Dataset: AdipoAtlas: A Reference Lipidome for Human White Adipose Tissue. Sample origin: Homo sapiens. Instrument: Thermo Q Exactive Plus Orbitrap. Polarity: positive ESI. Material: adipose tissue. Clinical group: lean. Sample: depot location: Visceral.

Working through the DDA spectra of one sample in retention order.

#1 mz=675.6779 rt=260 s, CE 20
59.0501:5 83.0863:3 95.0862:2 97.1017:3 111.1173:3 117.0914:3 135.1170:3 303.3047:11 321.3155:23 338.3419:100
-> The ion is C44H87N2O2+.
Fragment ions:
59.0501 C3H7O+
303.3047 C22H39+
321.3155 C22H41O+
338.3419 C22H44NO+

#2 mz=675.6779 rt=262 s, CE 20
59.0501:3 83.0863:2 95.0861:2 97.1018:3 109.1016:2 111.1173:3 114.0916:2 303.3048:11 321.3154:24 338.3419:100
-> The ion is C44H87N2O2+.
Fragment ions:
303.3048 C22H39+
321.3154 C22H41O+
338.3419 C22H44NO+

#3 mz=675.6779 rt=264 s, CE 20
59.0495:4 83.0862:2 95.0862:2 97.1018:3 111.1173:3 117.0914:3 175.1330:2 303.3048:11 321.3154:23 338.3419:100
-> The ion is C44H87N2O2+.
Fragment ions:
59.0495 C3H7O+
303.3048 C22H39+
321.3154 C22H41O+
338.3419 C22H44NO+

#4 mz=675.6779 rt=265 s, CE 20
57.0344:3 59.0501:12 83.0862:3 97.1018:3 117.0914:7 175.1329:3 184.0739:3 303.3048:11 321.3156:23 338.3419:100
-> The ion is C44H87N2O2+.
Fragment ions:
59.0501 C3H7O+
117.0914 C6H13O2+
303.3048 C22H39+
321.3156 C22H41O+
338.3419 C22H44NO+

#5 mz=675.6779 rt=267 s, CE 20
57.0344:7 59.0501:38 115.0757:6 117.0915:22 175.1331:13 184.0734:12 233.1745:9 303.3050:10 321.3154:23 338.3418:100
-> The ion is C44H87N2O2+.
Fragment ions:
57.0344 C3H5O+
59.0501 C3H7O+
115.0757 C6H11O2+
117.0915 C6H13O2+
303.3050 C22H39+
321.3154 C22H41O+
338.3418 C22H44NO+

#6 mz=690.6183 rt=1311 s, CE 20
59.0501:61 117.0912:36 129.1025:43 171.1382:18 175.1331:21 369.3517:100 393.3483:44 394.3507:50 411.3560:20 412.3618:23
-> The ion is C47H80NO2+.
Fragment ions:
59.0501 C3H7O+
117.0912 C6H13O2+
171.1382 C10H19O2+
369.3517 C27H45+
393.3483 C29H45+
394.3507 C28H44N+

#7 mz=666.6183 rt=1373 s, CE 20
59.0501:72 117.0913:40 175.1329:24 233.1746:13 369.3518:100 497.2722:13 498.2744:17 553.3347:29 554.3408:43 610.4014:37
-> Lipid CE 18:2 (C45H76O2, [M+NH4]+); chains and positions are not fixed.
Fragment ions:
59.0501 C3H7O+
117.0913 C6H13O2+
369.3518 C27H45+

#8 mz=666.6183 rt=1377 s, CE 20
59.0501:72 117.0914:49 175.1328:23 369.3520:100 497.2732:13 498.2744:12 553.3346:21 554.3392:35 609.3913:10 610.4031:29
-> Ion C45H80NO2+, likely [M+NH4]+ of C45H76O2; structure open. Likely class: Steroids and steroid derivatives.
Fragment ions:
59.0501 C3H7O+
117.0914 C6H13O2+
369.3520 C27H45+

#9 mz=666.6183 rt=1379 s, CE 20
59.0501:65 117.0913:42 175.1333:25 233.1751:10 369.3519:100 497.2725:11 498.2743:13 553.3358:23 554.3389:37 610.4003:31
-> Lipid CE 18:2 (C45H76O2, [M+NH4]+); chains and positions are not fixed.
Fragment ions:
59.0501 C3H7O+
117.0913 C6H13O2+
369.3519 C27H45+

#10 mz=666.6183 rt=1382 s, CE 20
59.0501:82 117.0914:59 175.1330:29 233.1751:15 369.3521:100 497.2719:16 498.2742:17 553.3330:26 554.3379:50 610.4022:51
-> Ion C45H80NO2+, likely [M+NH4]+ of C45H76O2; structure open.
Fragment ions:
59.0501 C3H7O+
117.0914 C6H13O2+
369.3521 C27H45+

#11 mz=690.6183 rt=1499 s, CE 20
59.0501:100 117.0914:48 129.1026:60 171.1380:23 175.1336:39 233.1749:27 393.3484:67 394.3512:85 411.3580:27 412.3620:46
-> The ion is C45H81NNaO2+. Another ion of the same compound would help confirm this.
Fragment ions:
59.0501 C3H7O+
117.0914 C6H13O2+
171.1380 C10H19O2+
411.3580 C27H48NaO+
